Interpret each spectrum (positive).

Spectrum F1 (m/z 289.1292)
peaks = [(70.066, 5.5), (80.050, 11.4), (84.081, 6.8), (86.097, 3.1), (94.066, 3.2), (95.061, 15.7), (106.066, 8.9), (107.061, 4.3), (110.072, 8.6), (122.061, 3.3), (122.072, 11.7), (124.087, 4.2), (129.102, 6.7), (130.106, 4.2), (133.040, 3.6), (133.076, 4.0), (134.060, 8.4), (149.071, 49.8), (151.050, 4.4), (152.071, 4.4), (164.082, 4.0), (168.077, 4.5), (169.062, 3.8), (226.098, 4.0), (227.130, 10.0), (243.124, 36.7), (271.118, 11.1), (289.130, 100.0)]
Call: Best ion formula, uncertain: C14H17N4O3+. Confidence 0.59. Observed at 240 s.

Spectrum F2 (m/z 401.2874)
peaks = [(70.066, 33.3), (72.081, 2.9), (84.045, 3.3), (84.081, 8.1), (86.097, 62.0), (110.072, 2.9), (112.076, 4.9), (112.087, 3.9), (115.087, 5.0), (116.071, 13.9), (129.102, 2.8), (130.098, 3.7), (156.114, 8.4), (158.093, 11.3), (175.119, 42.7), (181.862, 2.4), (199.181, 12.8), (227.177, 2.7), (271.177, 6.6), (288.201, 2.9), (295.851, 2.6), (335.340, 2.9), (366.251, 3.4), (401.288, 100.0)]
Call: [M+H]+ of C18H36N6O4: isoleucylleucylarginine, CCC(C)C(N)C(=O)NC(CC(C)C)C(=O)NC(CCCN=C(N)N)C(=O)O, or an isomer much like it. Confidence 0.97. Observed at 239 s.
Ranked candidates for C18H36N6O4 [M+H]+: leucylleucylarginine, CC(C)CC(N)C(=O)NC(CC(C)C)C(=O)NC(CCCN=C(N)N)C(=O)O, p=0.30 | isoleucylleucylarginine, CCC(C)C(N)C(=O)NC(CC(C)C)C(=O)NC(CCCN=C(N)N)C(=O)O, p=0.04 | leucylisoleucylarginine, CCC(C)C(NC(=O)C(N)CC(C)C)C(=O)NC(CCCN=C(N)N)C(=O)O, p=0.03 | other, p=0.63

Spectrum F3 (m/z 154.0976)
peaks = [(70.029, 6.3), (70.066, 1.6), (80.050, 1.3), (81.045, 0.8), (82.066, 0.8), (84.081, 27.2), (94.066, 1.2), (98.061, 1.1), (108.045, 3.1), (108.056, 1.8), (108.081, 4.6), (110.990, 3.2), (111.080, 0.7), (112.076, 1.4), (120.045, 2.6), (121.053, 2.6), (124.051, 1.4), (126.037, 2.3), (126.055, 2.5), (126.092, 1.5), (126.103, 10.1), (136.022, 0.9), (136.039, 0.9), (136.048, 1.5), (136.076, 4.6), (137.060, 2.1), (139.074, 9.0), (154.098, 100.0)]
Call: Likely formula C7H11N3O ([M+H]+, ion C7H12N3O+). Confidence 0.91. Observed at 247 s.

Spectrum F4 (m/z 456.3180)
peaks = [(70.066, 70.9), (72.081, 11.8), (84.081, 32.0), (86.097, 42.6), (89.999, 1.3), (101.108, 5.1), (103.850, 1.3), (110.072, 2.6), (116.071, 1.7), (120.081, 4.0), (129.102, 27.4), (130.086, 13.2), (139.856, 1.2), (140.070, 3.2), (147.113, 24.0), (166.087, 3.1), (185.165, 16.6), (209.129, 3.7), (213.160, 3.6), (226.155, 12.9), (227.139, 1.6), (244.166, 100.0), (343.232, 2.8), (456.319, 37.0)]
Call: The ion is C22H42N5O5+. Confidence 1.00. Observed at 231 s.

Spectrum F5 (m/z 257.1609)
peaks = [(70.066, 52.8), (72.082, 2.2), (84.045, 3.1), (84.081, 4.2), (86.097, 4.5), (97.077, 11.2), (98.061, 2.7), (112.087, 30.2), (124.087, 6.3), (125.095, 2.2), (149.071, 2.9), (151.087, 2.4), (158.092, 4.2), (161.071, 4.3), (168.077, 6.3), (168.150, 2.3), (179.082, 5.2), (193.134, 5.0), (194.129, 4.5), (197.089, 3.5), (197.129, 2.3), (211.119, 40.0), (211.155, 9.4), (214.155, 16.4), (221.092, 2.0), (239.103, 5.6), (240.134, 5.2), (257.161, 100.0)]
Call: Best ion formula, uncertain: C11H21N4O3+. Confidence 0.87. Observed at 248 s.

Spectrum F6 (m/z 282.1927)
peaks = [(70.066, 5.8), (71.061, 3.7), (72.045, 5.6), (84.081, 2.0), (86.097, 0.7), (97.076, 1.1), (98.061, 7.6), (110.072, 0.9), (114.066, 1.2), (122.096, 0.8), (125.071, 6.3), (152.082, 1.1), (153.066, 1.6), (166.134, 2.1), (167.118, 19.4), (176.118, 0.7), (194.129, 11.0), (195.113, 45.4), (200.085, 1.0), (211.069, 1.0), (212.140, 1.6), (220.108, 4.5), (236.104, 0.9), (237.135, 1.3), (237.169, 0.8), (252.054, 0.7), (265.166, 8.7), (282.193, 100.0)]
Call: Likely formula C13H23N5O2 ([M+H]+, ion C13H24N5O2+). Confidence 0.91. Observed at 244 s.

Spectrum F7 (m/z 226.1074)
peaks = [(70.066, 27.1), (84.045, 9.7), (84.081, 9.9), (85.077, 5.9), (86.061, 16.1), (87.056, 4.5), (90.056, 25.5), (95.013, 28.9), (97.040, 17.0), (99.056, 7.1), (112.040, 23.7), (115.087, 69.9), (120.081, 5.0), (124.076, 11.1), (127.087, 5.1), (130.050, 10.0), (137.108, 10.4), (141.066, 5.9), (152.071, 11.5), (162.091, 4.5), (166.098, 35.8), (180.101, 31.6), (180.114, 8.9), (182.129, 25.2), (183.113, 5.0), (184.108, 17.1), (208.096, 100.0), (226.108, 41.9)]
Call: The ion is C11H16NO4+. Confidence 0.98. Observed at 250 s.

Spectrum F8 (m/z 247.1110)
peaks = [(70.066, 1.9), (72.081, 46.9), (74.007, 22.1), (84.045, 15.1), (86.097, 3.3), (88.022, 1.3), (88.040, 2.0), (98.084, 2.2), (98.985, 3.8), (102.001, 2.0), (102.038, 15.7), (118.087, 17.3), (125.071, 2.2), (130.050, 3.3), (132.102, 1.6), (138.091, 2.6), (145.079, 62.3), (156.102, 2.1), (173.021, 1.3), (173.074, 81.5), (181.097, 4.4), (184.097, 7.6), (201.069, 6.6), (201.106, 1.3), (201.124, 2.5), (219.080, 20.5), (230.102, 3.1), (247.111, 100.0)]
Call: Best ion formula, uncertain: C10H19N2O3S+. Confidence 0.82. Observed at 238 s.

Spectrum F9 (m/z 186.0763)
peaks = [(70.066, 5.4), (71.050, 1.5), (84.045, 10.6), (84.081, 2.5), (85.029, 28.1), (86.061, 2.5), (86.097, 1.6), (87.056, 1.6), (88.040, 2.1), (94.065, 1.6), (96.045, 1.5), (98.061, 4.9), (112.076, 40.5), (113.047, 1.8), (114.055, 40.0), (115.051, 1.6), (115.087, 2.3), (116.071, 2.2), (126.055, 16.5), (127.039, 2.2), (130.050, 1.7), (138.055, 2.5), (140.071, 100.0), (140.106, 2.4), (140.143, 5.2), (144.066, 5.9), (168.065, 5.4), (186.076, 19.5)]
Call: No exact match. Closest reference: Monomethyl glutaric acid, COC(=O)CCCC(=O)O ([M+H-H2O]+ 129.0546), shifted by +57.0215 (+C2H3NO). Ion formula C8H12NO4+. The link is tentative. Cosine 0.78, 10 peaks. Observed at 237 s.

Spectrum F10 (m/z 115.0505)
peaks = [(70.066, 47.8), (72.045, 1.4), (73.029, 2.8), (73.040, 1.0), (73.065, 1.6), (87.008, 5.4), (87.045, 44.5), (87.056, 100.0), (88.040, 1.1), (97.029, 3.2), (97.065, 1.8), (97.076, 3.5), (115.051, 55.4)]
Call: Likely formula C4H6N2O2 ([M+H]+, ion C4H7N2O2+). Confidence 0.95. Observed at 239 s.
Ranked candidates for C4H6N2O2 [M+H]+: Dioxy-creatinine, CN1CC(O)=NC1=O, p=0.19 | 3-amino-1H-pyrrole-2,5-diol, Nc1cc(O)[nH]c1O, p=0.08 | 4-methyl-4H-imidazole-2,5-diol, CC1NC(=O)NC1=O, p=0.04 | 2,5-Diketopiperazine, OC1=NCC(O)=NC1, p=0.03 | 2-amino-5-methyl-1,3-oxazol-4-ol, Cc1oc(N)nc1O, p=0.03 | other, p=0.63

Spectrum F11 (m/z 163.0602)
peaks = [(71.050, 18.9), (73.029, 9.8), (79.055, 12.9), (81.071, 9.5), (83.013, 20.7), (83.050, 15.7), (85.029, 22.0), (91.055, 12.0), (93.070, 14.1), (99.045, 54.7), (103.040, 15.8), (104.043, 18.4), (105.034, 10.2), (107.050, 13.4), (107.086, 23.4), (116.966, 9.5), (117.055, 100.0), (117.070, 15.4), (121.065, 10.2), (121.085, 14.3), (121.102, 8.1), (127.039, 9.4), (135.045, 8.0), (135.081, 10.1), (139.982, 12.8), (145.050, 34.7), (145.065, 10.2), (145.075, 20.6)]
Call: The ion is C6H11O5+. Confidence 1.00. Observed at 245 s.

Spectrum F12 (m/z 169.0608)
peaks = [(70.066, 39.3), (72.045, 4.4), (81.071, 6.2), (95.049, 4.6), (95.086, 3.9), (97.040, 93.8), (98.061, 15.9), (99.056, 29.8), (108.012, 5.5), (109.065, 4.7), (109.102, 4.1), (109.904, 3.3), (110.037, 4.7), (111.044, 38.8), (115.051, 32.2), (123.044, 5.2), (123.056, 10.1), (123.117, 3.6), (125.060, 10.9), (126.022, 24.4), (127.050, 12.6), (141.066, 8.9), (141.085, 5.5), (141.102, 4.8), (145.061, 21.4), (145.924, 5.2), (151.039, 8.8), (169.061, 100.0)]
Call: The ion is C7H9N2O3+. Confidence 0.99. Observed at 248 s.

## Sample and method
Instrument: Q Exactive
Study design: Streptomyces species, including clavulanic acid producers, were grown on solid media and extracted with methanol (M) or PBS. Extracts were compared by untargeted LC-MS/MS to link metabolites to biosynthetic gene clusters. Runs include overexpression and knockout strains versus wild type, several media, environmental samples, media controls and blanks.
Run details: run type: medium control; extract: PBS; medium: SY
Study: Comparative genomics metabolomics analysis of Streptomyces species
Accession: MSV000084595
